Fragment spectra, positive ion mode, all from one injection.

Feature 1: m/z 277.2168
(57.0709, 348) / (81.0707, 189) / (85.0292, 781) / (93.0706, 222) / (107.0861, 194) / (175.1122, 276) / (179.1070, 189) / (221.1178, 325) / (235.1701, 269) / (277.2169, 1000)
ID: Ion formula C18H29O2+; adduct and structure open. RT = 13.8 min.
Annotated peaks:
m/z 277.2169 C18H29O2+ precursor
m/z 235.1701 C15H23O2+ (C3H6 lost)
m/z 179.1070 C11H15O2+ (C7H14 lost)
m/z 175.1122 C12H15O+
m/z 107.0861 C8H11+
m/z 93.0706 C7H9+
m/z 85.0292 C4H5O2+
m/z 81.0707 C6H9+
m/z 57.0709 C4H9+

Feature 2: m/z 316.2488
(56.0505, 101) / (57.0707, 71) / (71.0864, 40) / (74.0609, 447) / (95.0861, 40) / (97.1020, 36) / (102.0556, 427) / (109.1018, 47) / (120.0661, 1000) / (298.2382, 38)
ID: Ion formula C17H34NO4+; adduct and structure open. Class: Carboxylic acids and derivatives. RT = 15.4 min.
Annotated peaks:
m/z 120.0661 C4H10NO3+
m/z 109.1018 C8H13+
m/z 102.0556 C4H8NO2+
m/z 95.0861 C7H11+
m/z 74.0609 C3H8NO+
m/z 57.0707 C4H9+
m/z 56.0505 C3H6N+

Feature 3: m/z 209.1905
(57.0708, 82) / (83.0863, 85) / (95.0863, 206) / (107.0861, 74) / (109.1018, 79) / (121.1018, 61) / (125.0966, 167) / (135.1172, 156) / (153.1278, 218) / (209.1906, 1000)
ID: Ion formula C14H25O+; adduct and structure open. RT = 13.9 min.
Annotated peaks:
m/z 209.1906 C14H25O+ precursor
m/z 153.1278 C10H17O+ (C4H8 lost)
m/z 135.1172 C10H15+ (C4H10O lost)
m/z 125.0966 C8H13O+ (C6H12 lost)
m/z 121.1018 C9H13+ (C5H12O lost)
m/z 109.1018 C8H13+
m/z 107.0861 C8H11+
m/z 95.0863 C7H11+
m/z 83.0863 C6H11+
m/z 57.0708 C4H9+
Possible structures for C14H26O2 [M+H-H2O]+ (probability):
2,4,7,9-Tetramethyl-5-decyne-4,7-diol, CC(C)CC(C)(O)C#CC(C)(O)CC(C)C (0.30)
other (0.70)

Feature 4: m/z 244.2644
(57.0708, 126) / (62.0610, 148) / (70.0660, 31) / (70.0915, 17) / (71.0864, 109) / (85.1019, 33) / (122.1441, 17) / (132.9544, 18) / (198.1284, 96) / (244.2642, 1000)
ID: C15H34NO+; most likely C15H33NO as [M+H]+. No structure assigned. RT = 13.6 min.
Annotated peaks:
m/z 244.2642 C15H34NO+ precursor
m/z 85.1019 C6H13+
m/z 71.0864 C5H11+
m/z 70.0660 C4H8N+
m/z 62.0610 C2H8NO+
m/z 57.0708 C4H9+
Possible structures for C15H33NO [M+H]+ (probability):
2-(tridecan-2-ylamino)ethanol, CCCCCCCCCCCC(C)NCCO (0.15)
other (0.85)

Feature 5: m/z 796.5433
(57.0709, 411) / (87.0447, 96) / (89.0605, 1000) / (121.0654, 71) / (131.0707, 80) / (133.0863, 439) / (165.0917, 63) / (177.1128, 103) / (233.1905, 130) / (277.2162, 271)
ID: C40H78NO14+; most likely C40H74O14 as [M+NH4]+. No structure assigned. Class: Benzene and substituted derivatives. RT = 15.6 min.
Annotated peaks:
m/z 233.1905 C16H25O+
m/z 177.1128 C8H17O4+
m/z 165.0917 C10H13O2+
m/z 133.0863 C6H13O3+
m/z 131.0707 C6H11O3+
m/z 121.0654 C8H9O+
m/z 89.0605 C4H9O2+
m/z 87.0447 C4H7O2+
m/z 57.0709 C4H9+
Possible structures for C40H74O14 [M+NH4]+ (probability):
Triton X-100.13, CC(C)(C)CC(C)(C)c1ccc(OCCOCCOCCOCCOCCOCCOCCOCCOCCOCCOCCOCCOCCO)cc1 (0.48)
CCCCCCCCc1ccc(OCCOCCOCCOCCOCCOCCOCCOCCOCCOCCOCCOCCOCCO)cc1 (0.15)
other (0.37)

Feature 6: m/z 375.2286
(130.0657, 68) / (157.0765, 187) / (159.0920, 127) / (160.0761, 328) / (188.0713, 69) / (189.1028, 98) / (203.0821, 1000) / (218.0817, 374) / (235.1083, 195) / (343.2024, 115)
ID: C21H31N2O4+; most likely C21H30N2O4 as [M+H]+. No structure assigned. RT = 14.1 min.
Annotated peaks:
m/z 343.2024 C20H27N2O3+ (CH4O lost)
m/z 235.1083 C12H15N2O3+
m/z 218.0817 C12H12NO3+
m/z 203.0821 C11H11N2O2+
m/z 189.1028 C11H13N2O+
m/z 188.0713 C11H10NO2+
m/z 160.0761 C10H10NO+
m/z 159.0920 C10H11N2+
m/z 157.0765 C10H9N2+
m/z 130.0657 C9H8N+

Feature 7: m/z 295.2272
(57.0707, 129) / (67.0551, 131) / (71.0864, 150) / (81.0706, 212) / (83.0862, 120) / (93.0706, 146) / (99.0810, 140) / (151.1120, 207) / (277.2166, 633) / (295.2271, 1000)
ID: C18H31O3+; most likely C18H30O3 as [M+H]+. No structure assigned. RT = 14.3 min.
Annotated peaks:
m/z 295.2271 C18H31O3+ precursor
m/z 277.2166 C18H29O2+ (H2O lost)
m/z 151.1120 C10H15O+
m/z 99.0810 C6H11O+
m/z 93.0706 C7H9+
m/z 83.0862 C6H11+
m/z 81.0706 C6H9+
m/z 71.0864 C5H11+
m/z 67.0551 C5H7+
m/z 57.0707 C4H9+

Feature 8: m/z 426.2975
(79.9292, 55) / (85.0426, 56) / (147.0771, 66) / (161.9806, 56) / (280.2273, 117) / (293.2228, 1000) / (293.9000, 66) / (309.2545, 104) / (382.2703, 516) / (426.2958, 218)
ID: Ion formula C22H40N3O5+; adduct and structure open. This ion alone may not settle the call. RT = 15.4 min.
Annotated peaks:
m/z 426.2958 C22H40N3O5+ precursor
m/z 382.2703 C20H36N3O4+ (C2H4O lost)
m/z 309.2545 C18H33N2O2+
m/z 293.2228 C17H29N2O2+
m/z 280.2273 C17H30NO2+
m/z 147.0771 C5H11N2O3+

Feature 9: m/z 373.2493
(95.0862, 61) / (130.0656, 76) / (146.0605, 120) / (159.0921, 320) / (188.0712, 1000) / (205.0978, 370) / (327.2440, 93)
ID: C22H33N2O3+; most likely C22H32N2O3 as [M+H]+. No structure assigned. Class: Carboxylic acids and derivatives. RT = 15.2 min.
Annotated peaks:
m/z 327.2440 C21H31N2O+ (CH2O2 lost)
m/z 205.0978 C11H13N2O2+
m/z 188.0712 C11H10NO2+
m/z 159.0921 C10H11N2+
m/z 146.0605 C9H8NO+
m/z 130.0656 C9H8N+
m/z 95.0862 C7H11+
Possible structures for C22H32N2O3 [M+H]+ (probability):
Trp-C11:0, CCCCCCCCCCC(=O)NC(Cc1c[nH]c2ccccc12)C(=O)O (in silico) (0.11)
other (0.89)

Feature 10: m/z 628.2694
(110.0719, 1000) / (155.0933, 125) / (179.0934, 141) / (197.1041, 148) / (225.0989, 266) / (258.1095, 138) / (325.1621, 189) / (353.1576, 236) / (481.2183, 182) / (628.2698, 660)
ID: C24H38N9O11+; most likely C24H37N9O11 as [M+H]+. No structure assigned. RT = 14.0 min.
Annotated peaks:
m/z 628.2698 C24H38N9O11+ precursor
m/z 258.1095 C10H16N3O5+
m/z 225.0989 C9H13N4O3+
m/z 197.1041 C8H13N4O2+
m/z 179.0934 C8H11N4O+
m/z 155.0933 C6H11N4O+
m/z 110.0719 C5H8N3+

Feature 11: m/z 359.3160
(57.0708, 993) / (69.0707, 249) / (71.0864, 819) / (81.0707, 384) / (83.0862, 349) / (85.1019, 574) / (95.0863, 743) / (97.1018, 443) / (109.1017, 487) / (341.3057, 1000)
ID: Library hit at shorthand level: MG 18:0 | C21H42O4 | [M+H]+. The spectrum gives chain length, not branching or attachment site. RT = 17.4 min.
Annotated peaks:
m/z 341.3057 C21H41O3+ (H2O lost)
m/z 109.1017 C8H13+
m/z 97.1018 C7H13+
m/z 95.0863 C7H11+
m/z 85.1019 C6H13+
m/z 83.0862 C6H11+
m/z 81.0707 C6H9+
m/z 71.0864 C5H11+
m/z 69.0707 C5H9+
m/z 57.0708 C4H9+

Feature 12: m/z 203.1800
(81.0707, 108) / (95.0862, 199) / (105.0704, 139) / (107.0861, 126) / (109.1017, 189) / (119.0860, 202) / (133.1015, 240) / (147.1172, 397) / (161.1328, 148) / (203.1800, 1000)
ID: Ion formula C15H23+; adduct and structure open. RT = 13.8 min.
Annotated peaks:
m/z 203.1800 C15H23+ precursor
m/z 161.1328 C12H17+ (C3H6 lost)
m/z 147.1172 C11H15+ (C4H8 lost)
m/z 133.1015 C10H13+ (C5H10 lost)
m/z 119.0860 C9H11+ (C6H12 lost)
m/z 109.1017 C8H13+ (C7H10 lost)
m/z 107.0861 C8H11+ (C7H12 lost)
m/z 105.0704 C8H9+ (C7H14 lost)
m/z 95.0862 C7H11+
m/z 81.0707 C6H9+

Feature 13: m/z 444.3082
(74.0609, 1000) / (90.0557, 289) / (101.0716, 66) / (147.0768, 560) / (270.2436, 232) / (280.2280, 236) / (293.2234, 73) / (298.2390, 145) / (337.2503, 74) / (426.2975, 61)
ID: C22H42N3O6+; most likely C22H41N3O6 as [M+H]+. No structure assigned. Class: Carboxylic acids and derivatives. RT = 15.4 min.
Annotated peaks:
m/z 426.2975 C22H40N3O5+ (H2O lost)
m/z 337.2503 C19H33N2O3+
m/z 298.2390 C17H32NO3+
m/z 293.2234 C17H29N2O2+
m/z 280.2280 C17H30NO2+
m/z 270.2436 C16H32NO2+
m/z 147.0768 C5H11N2O3+
m/z 101.0716 C4H9N2O+
m/z 90.0557 C3H8NO2+
m/z 74.0609 C3H8NO+

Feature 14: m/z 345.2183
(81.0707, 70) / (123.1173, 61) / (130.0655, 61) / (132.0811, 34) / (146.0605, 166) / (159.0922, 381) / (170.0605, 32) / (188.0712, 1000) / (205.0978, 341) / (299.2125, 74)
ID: C20H29N2O3+; most likely C20H28N2O3 as [M+H]+. No structure assigned. Class: Carboxylic acids and derivatives. RT = 14.2 min.
Annotated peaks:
m/z 299.2125 C19H27N2O+ (CH2O2 lost)
m/z 205.0978 C11H13N2O2+
m/z 188.0712 C11H10NO2+
m/z 159.0922 C10H11N2+
m/z 146.0605 C9H8NO+
m/z 130.0655 C9H8N+
m/z 123.1173 C9H15+
m/z 81.0707 C6H9+
Possible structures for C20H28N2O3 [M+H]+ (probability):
3-(1H-indol-3-yl)-2-(nonanoylamino)propanoic acid, CCCCCCCCC(=O)NC(Cc1c[nH]c2ccccc12)C(=O)O (in silico) (0.08)
CC(C)CCCCCC(=O)NC(Cc1c[nH]c2ccccc12)C(=O)O (in silico) (0.04)
other (0.88)

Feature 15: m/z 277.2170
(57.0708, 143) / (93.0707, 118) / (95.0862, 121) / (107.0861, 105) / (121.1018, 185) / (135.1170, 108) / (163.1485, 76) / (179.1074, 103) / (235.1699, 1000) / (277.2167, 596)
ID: Ion formula C18H29O2+; adduct and structure open. RT = 15.1 min.
Annotated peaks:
m/z 277.2167 C18H29O2+ precursor
m/z 235.1699 C15H23O2+ (C3H6 lost)
m/z 179.1074 C11H15O2+ (C7H14 lost)
m/z 163.1485 C12H19+
m/z 135.1170 C10H15+
m/z 121.1018 C9H13+
m/z 107.0861 C8H11+
m/z 95.0862 C7H11+
m/z 93.0707 C7H9+
m/z 57.0708 C4H9+

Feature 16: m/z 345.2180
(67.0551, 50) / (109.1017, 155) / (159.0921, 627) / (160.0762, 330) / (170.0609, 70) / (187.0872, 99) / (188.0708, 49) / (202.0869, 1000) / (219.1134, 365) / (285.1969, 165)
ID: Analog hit: Trp-C8:0 | CCCCCCCC(=O)NC(Cc1c[nH]c2ccccc12)C(=O)O | [M+H]+ | delta +14.0157 | +CH2. Formula C20H28N2O3, [M+H]+. Probably one more CH2 (methylated form or homolog); the site is not known. RT = 13.8 min.
Annotated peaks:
m/z 285.1969 C18H25N2O+ (C2H4O2 lost)
m/z 219.1134 C12H15N2O2+
m/z 202.0869 C12H12NO2+
m/z 188.0708 C11H10NO2+
m/z 187.0872 C11H11N2O+
m/z 170.0609 C11H8NO+
m/z 160.0762 C10H10NO+
m/z 159.0921 C10H11N2+
m/z 109.1017 C8H13+

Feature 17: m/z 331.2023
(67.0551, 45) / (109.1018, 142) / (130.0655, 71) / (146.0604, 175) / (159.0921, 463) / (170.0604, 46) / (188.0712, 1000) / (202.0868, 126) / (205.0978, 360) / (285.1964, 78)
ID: [M+H]+, C19H26N2O3, CCCCCCCC(=O)NC(Cc1c[nH]c2ccccc12)C(=O)O, Trp-C8:0 [level 2]. RT = 13.3 min.
Annotated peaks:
m/z 285.1964 C18H25N2O+ (CH2O2 lost)
m/z 205.0978 C11H13N2O2+
m/z 188.0712 C11H10NO2+
m/z 170.0604 C11H8NO+
m/z 159.0921 C10H11N2+ tryptophan immonium
m/z 146.0604 C9H8NO+
m/z 130.0655 C9H8N+ indolylmethyl (quinolinium)
m/z 109.1018 C8H13+

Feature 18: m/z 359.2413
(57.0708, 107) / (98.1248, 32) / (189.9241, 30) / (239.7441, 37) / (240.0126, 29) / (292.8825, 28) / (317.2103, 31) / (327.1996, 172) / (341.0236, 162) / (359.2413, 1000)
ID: No confident match or formula. RT = 14.9 min

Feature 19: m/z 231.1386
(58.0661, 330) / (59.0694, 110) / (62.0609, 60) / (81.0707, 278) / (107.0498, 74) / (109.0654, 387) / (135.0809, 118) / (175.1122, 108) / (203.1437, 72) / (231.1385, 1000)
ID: Ion formula C15H19O2+; adduct and structure open. RT = 13.9 min.
Annotated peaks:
m/z 231.1385 C15H19O2+ precursor
m/z 203.1437 C14H19O+ (CO lost)
m/z 175.1122 C12H15O+ (C3H4O lost)
m/z 135.0809 C9H11O+ (C6H8O lost)
m/z 109.0654 C7H9O+
m/z 107.0498 C7H7O+
m/z 81.0707 C6H9+

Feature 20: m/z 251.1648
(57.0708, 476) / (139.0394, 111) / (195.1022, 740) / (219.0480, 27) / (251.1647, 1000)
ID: Level 2: 3,5-Di-Tert-Butyl-4-Hydroxybenzoic Acid | C15H22O3 | [M+H]+ | CC(C)(C)c1cc(C(=O)O)cc(C(C)(C)C)c1O. Class: Benzenoids / Benzene and substituted derivatives. RT = 13.9 min.
Annotated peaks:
m/z 251.1647 C15H23O3+ precursor
m/z 195.1022 C11H15O3+ (C4H8 lost)
m/z 139.0394 C7H7O3+
m/z 57.0708 C4H9+

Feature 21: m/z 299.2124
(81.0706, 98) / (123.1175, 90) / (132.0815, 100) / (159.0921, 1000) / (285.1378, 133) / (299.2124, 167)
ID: Precursor ion composition C19H27N2O+; no structure assigned. RT = 14.0 min.
Annotated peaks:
m/z 299.2124 C19H27N2O+ precursor
m/z 159.0921 C10H11N2+
m/z 132.0815 C9H10N+
m/z 123.1175 C9H15+
m/z 81.0706 C6H9+

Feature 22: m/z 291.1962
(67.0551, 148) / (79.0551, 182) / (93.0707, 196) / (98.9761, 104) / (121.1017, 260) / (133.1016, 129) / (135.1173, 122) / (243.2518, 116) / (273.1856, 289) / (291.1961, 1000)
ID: Ion formula C18H27O3+; adduct and structure open. RT = 13.6 min.
Annotated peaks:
m/z 291.1961 C18H27O3+ precursor
m/z 273.1856 C18H25O2+ (H2O lost)
m/z 135.1173 C10H15+
m/z 133.1016 C10H13+
m/z 121.1017 C9H13+
m/z 93.0707 C7H9+
m/z 79.0551 C6H7+
m/z 67.0551 C5H7+

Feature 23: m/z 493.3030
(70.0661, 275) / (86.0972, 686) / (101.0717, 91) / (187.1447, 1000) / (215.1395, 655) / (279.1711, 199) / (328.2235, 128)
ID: C25H41N4O6+; most likely C25H40N4O6 as [M+H]+. No structure assigned. RT = 12.3 min.
Annotated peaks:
m/z 328.2235 C16H30N3O4+
m/z 279.1711 C15H23N2O3+
m/z 215.1395 C10H19N2O3+
m/z 187.1447 C9H19N2O2+
m/z 101.0717 C4H9N2O+
m/z 86.0972 C5H12N+
m/z 70.0661 C4H8N+
Possible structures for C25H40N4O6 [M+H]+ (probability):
CC(C)CC(NC(=O)C(CC(C)C)NC(=O)C(N)C(C)O)C(=O)NC(Cc1ccccc1)C(=O)O (in silico) (0.06)
CCC(C)C(NC(=O)C(N)C(C)O)C(=O)NC(CC(C)C)C(=O)NC(Cc1ccccc1)C(=O)O (in silico) (0.04)
other (0.90)

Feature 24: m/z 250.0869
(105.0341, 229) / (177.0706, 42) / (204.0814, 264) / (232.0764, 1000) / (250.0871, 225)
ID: Ion formula C16H12NO2+; adduct and structure open. RT = 16.2 min.
Annotated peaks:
m/z 250.0871 C16H12NO2+ precursor
m/z 232.0764 C16H10NO+ (H2O lost)
m/z 204.0814 C15H10N+ (CH2O2 lost)
m/z 177.0706 C14H9+ (C2H3NO2 lost)
m/z 105.0341 C7H5O+

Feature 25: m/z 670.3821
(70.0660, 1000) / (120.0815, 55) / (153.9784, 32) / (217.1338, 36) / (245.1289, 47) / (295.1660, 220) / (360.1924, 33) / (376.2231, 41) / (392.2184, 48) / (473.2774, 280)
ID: C35H52N5O8+; most likely C35H51N5O8 as [M+H]+. No structure assigned. Class: Polypeptides. RT = 14.0 min.
Annotated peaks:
m/z 473.2774 C25H37N4O5+
m/z 392.2184 C20H30N3O5+
m/z 295.1660 C15H23N2O4+
m/z 245.1289 C14H17N2O2+
m/z 120.0815 C8H10N+
m/z 70.0660 C4H8N+

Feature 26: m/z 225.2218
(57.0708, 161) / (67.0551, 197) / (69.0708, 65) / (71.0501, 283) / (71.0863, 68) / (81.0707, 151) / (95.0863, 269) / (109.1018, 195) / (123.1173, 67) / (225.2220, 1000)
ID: Ion formula C15H29O+; adduct and structure open. RT = 15.9 min.
Annotated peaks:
m/z 225.2220 C15H29O+ precursor
m/z 123.1173 C9H15+
m/z 109.1018 C8H13+
m/z 95.0863 C7H11+
m/z 81.0707 C6H9+
m/z 71.0863 C5H11+
m/z 71.0501 C4H7O+
m/z 69.0708 C5H9+
m/z 67.0551 C5H7+
m/z 57.0708 C4H9+
Possible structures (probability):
pentadec-2-en-4-one, CC=CC(=O)CCCCCCCCCCC as [M+H]+ (0.08)
2-hydroxypentadecan-4-one, CCCCCCCCCCCC(=O)CC(C)O as [M+H-H2O]+ (0.04)
1-hydroxypentadecan-4-one, CCCCCCCCCCCC(=O)CCCO as [M+H-H2O]+ (0.03)
pentadec-3-en-2-one, CCCCCCCCCCCC=CC(C)=O as [M+H]+ (0.03)
other (0.82)

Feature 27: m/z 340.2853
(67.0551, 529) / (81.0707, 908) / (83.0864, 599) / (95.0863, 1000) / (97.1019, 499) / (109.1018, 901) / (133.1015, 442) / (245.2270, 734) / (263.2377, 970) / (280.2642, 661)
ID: Ion formula C20H38NO3+; adduct and structure open. RT = 14.9 min.
Annotated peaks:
m/z 280.2642 C18H34NO+ (C2H4O2 lost)
m/z 263.2377 C18H31O+ (C2H7NO2 lost)
m/z 245.2270 C18H29+ (C2H9NO3 lost)
m/z 133.1015 C10H13+
m/z 109.1018 C8H13+
m/z 97.1019 C7H13+
m/z 95.0863 C7H11+
m/z 83.0864 C6H11+
m/z 81.0707 C6H9+
m/z 67.0551 C5H7+

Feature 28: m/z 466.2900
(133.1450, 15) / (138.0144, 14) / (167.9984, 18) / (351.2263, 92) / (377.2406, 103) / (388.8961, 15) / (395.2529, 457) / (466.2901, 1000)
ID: C22H41N3NaO6+; most likely C22H41N3O6 as [M+Na]+. No structure assigned. This ion alone may not settle the call. RT = 15.4 min.
Annotated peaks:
m/z 466.2901 C22H41N3NaO6+ precursor
m/z 395.2529 C19H36N2NaO5+ (C3H5NO lost)
m/z 351.2263 C17H32N2NaO4+

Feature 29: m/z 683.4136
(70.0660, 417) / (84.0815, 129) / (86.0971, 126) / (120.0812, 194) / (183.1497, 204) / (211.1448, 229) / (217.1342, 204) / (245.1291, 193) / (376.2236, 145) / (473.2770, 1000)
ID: C36H55N6O7+; most likely C36H54N6O7 as [M+H]+. No structure assigned. RT = 12.9 min.
Annotated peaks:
m/z 473.2770 C25H37N4O5+
m/z 376.2236 C20H30N3O4+
m/z 245.1291 C14H17N2O2+
m/z 217.1342 C13H17N2O+
m/z 211.1448 C11H19N2O2+
m/z 183.1497 C10H19N2O+
m/z 120.0812 C8H10N+
m/z 86.0971 C5H12N+
m/z 84.0815 C5H10N+
m/z 70.0660 C4H8N+

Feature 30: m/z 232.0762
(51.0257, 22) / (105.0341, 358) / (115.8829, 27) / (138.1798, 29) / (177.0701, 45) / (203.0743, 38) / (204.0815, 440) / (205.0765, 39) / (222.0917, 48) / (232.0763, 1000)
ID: Ion formula C16H10NO+; adduct and structure open. Class: Benzene and substituted derivatives. RT = 16.2 min.
Annotated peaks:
m/z 232.0763 C16H10NO+ precursor
m/z 204.0815 C15H10N+ (CO lost)
m/z 177.0701 C14H9+ (C2HNO lost)
m/z 105.0341 C7H5O+

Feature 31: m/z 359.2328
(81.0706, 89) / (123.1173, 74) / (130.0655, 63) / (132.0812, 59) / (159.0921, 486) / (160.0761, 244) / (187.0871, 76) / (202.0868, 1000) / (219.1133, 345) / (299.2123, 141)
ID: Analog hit: a known compound | CCCCCCCCC(=O)NC(Cc1c[nH]c2ccccc12)C(=O)O | [M+H]+ | delta +14.0157 | +CH2. Likely C21H30N2O3, observed as [M+H]+. Likely change: one more CH2 (methylated form or homolog). RT = 14.4 min.
Annotated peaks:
m/z 299.2123 C19H27N2O+ (C2H4O2 lost)
m/z 219.1133 C12H15N2O2+
m/z 202.0868 C12H12NO2+
m/z 187.0871 C11H11N2O+
m/z 160.0761 C10H10NO+
m/z 159.0921 C10H11N2+
m/z 132.0812 C9H10N+
m/z 130.0655 C9H8N+
m/z 123.1173 C9H15+
m/z 81.0706 C6H9+

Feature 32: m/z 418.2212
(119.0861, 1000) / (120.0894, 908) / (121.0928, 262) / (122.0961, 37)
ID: No annotation. RT = 13.7 min

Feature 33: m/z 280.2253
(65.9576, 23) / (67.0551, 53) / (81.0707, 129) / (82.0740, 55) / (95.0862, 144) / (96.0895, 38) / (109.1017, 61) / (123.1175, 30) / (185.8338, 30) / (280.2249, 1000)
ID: Ion formula C15H31NNaO2+; adduct and structure open. This ion alone may not settle the call. RT = 15.5 min.
Annotated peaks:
m/z 280.2249 C15H31NNaO2+ precursor
m/z 123.1175 C9H15+
m/z 109.1017 C8H13+
m/z 95.0862 C7H11+
m/z 81.0707 C6H9+
m/z 67.0551 C5H7+

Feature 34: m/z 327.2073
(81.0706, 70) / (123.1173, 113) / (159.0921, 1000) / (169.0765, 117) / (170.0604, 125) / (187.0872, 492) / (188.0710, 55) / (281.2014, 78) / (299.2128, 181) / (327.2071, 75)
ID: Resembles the [M+H]+ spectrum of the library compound (CCCCCCCCC(=O)NC(Cc1c[nH]c2ccccc12)C(=O)O, m/z 345.2173); the precursor differs by -H2O. That gives C20H27N2O2+. The scaffold is a hypothesis. RT = 14.1 min.
Annotated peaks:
m/z 327.2071 C20H27N2O2+ precursor
m/z 299.2128 C19H27N2O+ (CO lost)
m/z 281.2014 C19H25N2+ (CH2O2 lost)
m/z 188.0710 C11H10NO2+
m/z 187.0872 C11H11N2O+
m/z 170.0604 C11H8NO+
m/z 169.0765 C11H9N2+
m/z 159.0921 C10H11N2+
m/z 123.1173 C9H15+
m/z 81.0706 C6H9+

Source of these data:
Organism or sample type: Bacillus simplex
Instrument: Q Exactive
Preparation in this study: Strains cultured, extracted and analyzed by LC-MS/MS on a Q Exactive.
Strain: TAGEM15-70-B13
Data set: Tiny Earth JGI strains Batch 1
Tags: Tiny Earth, JGI, Antibiotic Discovery
